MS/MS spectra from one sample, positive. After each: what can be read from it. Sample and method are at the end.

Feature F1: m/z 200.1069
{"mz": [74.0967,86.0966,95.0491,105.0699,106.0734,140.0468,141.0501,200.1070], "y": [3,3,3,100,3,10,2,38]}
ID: Composition C13H14NO+; not identified further. Confidence 0.99. Elutes at 136 s.
Peak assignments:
- 105.0699 = C8H9+ loss of C5H5NO
- 200.1070 = C13H14NO+ precursor

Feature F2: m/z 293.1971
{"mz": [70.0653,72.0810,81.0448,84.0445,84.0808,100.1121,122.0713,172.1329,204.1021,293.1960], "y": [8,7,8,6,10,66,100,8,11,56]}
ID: Ion formula probably C15H25N4O2+. Confidence 0.53. Elutes at 136 s.
Peak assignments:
- 70.0653 = C4H8N+
- 72.0810 = C4H10N+
- 81.0448 = C4H5N2+
- 84.0445 = C4H6NO+
- 84.0808 = C5H10N+
- 100.1121 = C6H14N+
- 122.0713 = C6H8N3+
- 172.1329 = C9H18NO2+
- 204.1021 = C12H14NO2+ loss of C3H11N3
- 293.1960 = C15H25N4O2+ precursor

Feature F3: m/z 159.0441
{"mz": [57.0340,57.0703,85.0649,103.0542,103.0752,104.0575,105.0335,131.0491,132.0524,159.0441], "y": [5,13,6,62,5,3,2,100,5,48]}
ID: Composition C10H7O2+; not identified further. Confidence 1.00. Elutes at 138 s.
Peak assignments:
- 103.0542 = C8H7+ loss of C2O2
- 131.0491 = C9H7O+ loss of CO
- 159.0441 = C10H7O2+ precursor
Candidates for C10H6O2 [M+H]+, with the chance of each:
- 1,4-Naphthoquinone, O=C1C=CC(=O)c2ccccc21 0.30
- 1,2-Naphthoquinone, O=C1C=Cc2ccccc2C1=O 0.21
- 3-methylideneindene-1,2-dione, C=C1C(=O)C(=O)c2ccccc21 0.03
- other 0.46

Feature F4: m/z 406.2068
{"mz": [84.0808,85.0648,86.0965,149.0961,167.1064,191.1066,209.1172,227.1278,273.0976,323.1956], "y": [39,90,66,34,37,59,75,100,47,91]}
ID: Composition C18H32NO9+; not identified further. Confidence 1.00. Elutes at 144 s.
Peak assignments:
- 85.0648 = C5H9O+
- 149.0961 = C10H13O+
- 167.1064 = C10H15O2+
- 191.1066 = C12H15O2+
- 209.1172 = C12H17O3+
- 227.1278 = C12H19O4+
- 273.0976 = C12H17O7+

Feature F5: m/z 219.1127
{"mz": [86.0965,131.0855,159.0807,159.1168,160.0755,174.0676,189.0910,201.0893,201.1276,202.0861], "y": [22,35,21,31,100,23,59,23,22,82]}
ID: Likely formula C12H14N2O2 ([M+H]+, ion C12H15N2O2+). Confidence 1.00. Elutes at 150 s.
Peak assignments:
- 131.0855 = C10H11+ loss of C2H4N2O2
- 159.0807 = C11H11O+ loss of CH4N2O
- 160.0755 = C10H10NO+ loss of C2H5NO
- 174.0676 = C11H10O2+•
- 202.0861 = C12H12NO2+ loss of NH3

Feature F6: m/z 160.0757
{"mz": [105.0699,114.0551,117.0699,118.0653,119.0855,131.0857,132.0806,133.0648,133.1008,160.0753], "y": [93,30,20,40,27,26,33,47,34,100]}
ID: Composition C10H10NO+; not identified further. Confidence 1.00. Elutes at 150 s.
Peak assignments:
- 105.0699 = C8H9+ loss of C2HNO
- 117.0699 = C9H9+ loss of HNCO
- 118.0653 = C8H8N+ loss of C2H2O
- 132.0806 = C9H10N+ loss of CO
- 133.0648 = C9H9O+ loss of HCN
- 160.0753 = C10H10NO+ precursor

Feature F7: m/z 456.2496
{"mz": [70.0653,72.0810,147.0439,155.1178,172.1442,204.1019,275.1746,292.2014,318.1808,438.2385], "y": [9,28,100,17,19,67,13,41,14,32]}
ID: Composition C25H34N3O5+; not identified further. Confidence 0.92. Elutes at 152 s.
Peak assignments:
- 70.0653 = C4H8N+
- 72.0810 = C4H10N+
- 147.0439 = C9H7O2+
- 155.1178 = C8H15N2O+
- 172.1442 = C8H18N3O+
- 204.1019 = C12H14NO2+
- 275.1746 = C16H23N2O2+
- 292.2014 = C16H26N3O2+
- 318.1808 = C17H24N3O3+
- 438.2385 = C25H32N3O4+ loss of H2O

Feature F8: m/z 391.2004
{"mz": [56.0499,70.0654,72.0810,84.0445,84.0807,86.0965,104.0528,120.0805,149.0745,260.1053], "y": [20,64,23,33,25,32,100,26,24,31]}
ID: Likely formula C16H30N4O5S ([M+H]+, ion C16H31N4O5S+). Class: Carboxylic acids and derivatives. Confidence 0.93. Elutes at 155 s.
Peak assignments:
- 56.0499 = C3H6N+
- 70.0654 = C4H8N+
- 72.0810 = C4H10N+
- 84.0445 = C4H6NO+
- 84.0807 = C5H10N+
- 86.0965 = C5H12N+
- 104.0528 = C4H10NS+
- 120.0805 = C8H10N+
- 149.0745 = C5H13N2OS+
- 260.1053 = C10H18N3O3S+
Candidates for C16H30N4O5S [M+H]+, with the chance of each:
- Met-Gln-Ile, CCC(C)C(NC(=O)C(CCC(N)=O)NC(=O)C(N)CCSC)C(=O)O 0.06
- Met-Gln-Leu, CSCCC(N)C(=O)NC(CCC(N)=O)C(=O)NC(CC(C)C)C(=O)O 0.05
- other 0.89

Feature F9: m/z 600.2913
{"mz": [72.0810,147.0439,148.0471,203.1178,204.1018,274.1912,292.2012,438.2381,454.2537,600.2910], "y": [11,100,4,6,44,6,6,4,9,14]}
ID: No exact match. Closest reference: Dicoumaroyl Spermidine, O=C(C=Cc1ccc(O)cc1)NCCCCNCCCNC(=O)C=Cc1ccc(O)cc1 ([M+H]+ 438.2387), shifted by +162.0528 (+C6H10O5). That gives C31H41N3O9 ([M+H]+). The formula is firmer than the structure. Elutes at 156 s.
Peak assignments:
- 72.0810 = C4H10N+
- 147.0439 = C9H7O2+
- 203.1178 = C12H15N2O+
- 204.1018 = C12H14NO2+
- 274.1912 = C16H24N3O+
- 292.2012 = C16H26N3O2+
- 438.2381 = C25H32N3O4+
- 454.2537 = C22H36N3O7+
- 600.2910 = C31H42N3O9+ precursor

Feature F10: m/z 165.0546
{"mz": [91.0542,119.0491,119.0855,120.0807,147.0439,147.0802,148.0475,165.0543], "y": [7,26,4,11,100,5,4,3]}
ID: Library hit: p-coumaric acid; C9H8O3; [M+H]+; O=C(O)C=Cc1ccc(O)cc1. Alternative with the same formula: 3-hydroxycinnamic acid (O=C(O)C=Cc1cccc(O)c1). Class: Cinnamic acids and derivatives. Elutes at 157 s.
Peak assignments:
- 91.0542 = C7H7+ loss of C2H2O3
- 119.0491 = C8H7O+ loss of CH2O2
- 147.0439 = C9H7O2+ loss of H2O
- 165.0543 = C9H9O3+ precursor

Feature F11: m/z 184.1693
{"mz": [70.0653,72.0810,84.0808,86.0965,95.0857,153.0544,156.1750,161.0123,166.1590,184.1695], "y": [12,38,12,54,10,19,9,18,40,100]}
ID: Composition C11H22NO+; not identified further. Confidence 0.98. Elutes at 163 s.
Peak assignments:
- 70.0653 = C4H8N+
- 72.0810 = C4H10N+
- 84.0808 = C5H10N+
- 86.0965 = C5H12N+ loss of C6H10O
- 95.0857 = C7H11+ loss of C4H11NO
- 156.1750 = C10H22N+ loss of CO
- 166.1590 = C11H20N+ loss of H2O
- 184.1695 = C11H22NO+ precursor

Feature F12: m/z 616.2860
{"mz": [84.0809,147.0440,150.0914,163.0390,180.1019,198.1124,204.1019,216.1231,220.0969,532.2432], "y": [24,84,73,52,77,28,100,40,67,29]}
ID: Likely formula C31H41N3O10 ([M+H]+, ion C31H42N3O10+). Confidence 0.92. Elutes at 168 s.
Peak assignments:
- 84.0809 = C5H10N+
- 147.0440 = C9H7O2+
- 150.0914 = C9H12NO+
- 163.0390 = C9H7O3+
- 180.1019 = C10H14NO2+
- 198.1124 = C10H16NO3+
- 204.1019 = C12H14NO2+
- 216.1231 = C10H18NO4+
- 220.0969 = C12H14NO3+
- 532.2432 = C30H34N3O6+ loss of CH8O4
Candidates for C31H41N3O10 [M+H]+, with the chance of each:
- O=C(C=Cc1ccc(O)cc1)NCCCN(CCCCNCC(=O)C(O)C(O)C(O)CO)C(=O)C=Cc1ccc(O)c(O)c1 (in silico) 0.12
- other 0.88

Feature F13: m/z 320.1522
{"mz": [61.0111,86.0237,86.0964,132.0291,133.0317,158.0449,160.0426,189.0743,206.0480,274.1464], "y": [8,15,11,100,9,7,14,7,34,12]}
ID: Likely formula C14H25NO5S ([M+H]+, ion C14H26NO5S+). Class: Carboxylic acids and derivatives. Confidence 0.92. Elutes at 171 s.
Peak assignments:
- 61.0111 = C2H5S+
- 86.0237 = C3H4NO2+
- 86.0964 = C5H12N+
- 132.0291 = C4H6NO4+
- 158.0449 = C6H8NO4+
- 160.0426 = C6H10NO2S+
- 206.0480 = C7H12NO4S+
- 274.1464 = C13H24NO3S+ loss of CH2O2
Candidates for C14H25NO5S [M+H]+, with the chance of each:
- CCCCCC(=O)CC(NC(CCSC)C(=O)O)C(=O)O (in silico) 0.17
- other 0.83

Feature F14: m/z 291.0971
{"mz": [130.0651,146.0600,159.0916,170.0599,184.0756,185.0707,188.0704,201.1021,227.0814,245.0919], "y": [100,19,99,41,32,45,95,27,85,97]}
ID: Level 3: related to the [M+H]+ ion of 3-hydroxypropionyl tryptophan, O=C(CCO)NC(Cc1c[nH]c2ccccc12)C(=O)O, with +O -H2 (+13.9793 Da). Ion C14H15N2O5+, neutral C14H14N2O5. Treat the relationship as a lead only. Elutes at 173 s.
Peak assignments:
- 130.0651 = C9H8N+
- 146.0600 = C9H8NO+
- 159.0916 = C10H11N2+
- 170.0599 = C11H8NO+
- 184.0756 = C12H10NO+
- 188.0704 = C11H10NO2+
- 227.0814 = C13H11N2O2+ loss of CH2O2 + H2O
- 245.0919 = C13H13N2O3+ loss of CH2O2

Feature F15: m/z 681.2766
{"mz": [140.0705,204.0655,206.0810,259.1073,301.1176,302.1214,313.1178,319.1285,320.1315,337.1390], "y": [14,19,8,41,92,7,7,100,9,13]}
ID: No confident match or formula. Elutes at 175 s.

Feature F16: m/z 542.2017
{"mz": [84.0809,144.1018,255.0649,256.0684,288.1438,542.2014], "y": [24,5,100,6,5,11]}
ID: Composition C28H32NO10+; not identified further. Class: Isoflavonoids. Confidence 0.99. Elutes at 176 s.
Peak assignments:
- 84.0809 = C5H10N+
- 144.1018 = C7H14NO2+
- 255.0649 = C15H11O4+
- 288.1438 = C13H22NO6+
- 542.2014 = C28H32NO10+ precursor

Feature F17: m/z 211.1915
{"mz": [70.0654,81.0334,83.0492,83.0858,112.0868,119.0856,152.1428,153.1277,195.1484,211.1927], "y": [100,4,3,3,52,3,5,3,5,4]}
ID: Composition C11H23N4+; not identified further. Confidence 0.93. Elutes at 183 s.
Peak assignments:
- 70.0654 = C4H8N+
- 112.0868 = C5H10N3+ loss of C6H13N
- 152.1428 = C10H18N+ loss of CH5N3
- 211.1927 = C11H23N4+ precursor

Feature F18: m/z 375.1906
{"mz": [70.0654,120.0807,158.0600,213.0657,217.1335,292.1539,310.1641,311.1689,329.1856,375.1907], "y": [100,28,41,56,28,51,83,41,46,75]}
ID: Ion formula probably C20H27N2O5+. Confidence 0.69. Elutes at 185 s.
Peak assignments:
- 70.0654 = C4H8N+
- 120.0807 = C8H10N+
- 158.0600 = C10H8NO+
- 213.0657 = C12H9N2O2+
- 217.1335 = C13H17N2O+
- 292.1539 = C16H22NO4+ loss of C4H5NO
- 310.1641 = C16H24NO5+ loss of C4H3N
- 329.1856 = C19H25N2O3+ loss of CH2O2
- 375.1907 = C20H27N2O5+ precursor

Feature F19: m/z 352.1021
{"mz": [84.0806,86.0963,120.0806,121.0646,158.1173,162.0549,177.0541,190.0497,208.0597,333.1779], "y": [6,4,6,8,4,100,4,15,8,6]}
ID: Composition C16H18NO8+; not identified further. Confidence 0.99. Elutes at 185 s.
Peak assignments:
- 84.0806 = C5H10N+
- 86.0963 = C5H12N+
- 120.0806 = C8H10N+
- 121.0646 = C8H9O+
- 162.0549 = C9H8NO2+
- 177.0541 = C10H9O3+
- 190.0497 = C10H8NO3+
- 208.0597 = C10H10NO4+

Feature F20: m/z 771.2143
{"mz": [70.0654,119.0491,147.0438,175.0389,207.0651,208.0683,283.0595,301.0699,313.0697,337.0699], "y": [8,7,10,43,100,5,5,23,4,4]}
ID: Composition C37H39O18+; not identified further. Class: Flavonoids. Confidence 0.99. Elutes at 188 s.
Peak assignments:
- 119.0491 = C8H7O+
- 147.0438 = C9H7O2+
- 175.0389 = C10H7O3+
- 207.0651 = C11H11O4+
- 283.0595 = C16H11O5+
- 301.0699 = C16H13O6+
- 337.0699 = C19H13O6+

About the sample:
Source given for the study: C57BL/6N
Acquired on: Q Exactive
This injection: method: C18 reverse phase, positive mode, Q Exactive; latitude and longitude as deposited: 42.06 N, 87.67 W; time: necropsy; extract: methanol-water (1:1); material: control food
Title: ONR Primary - Stool
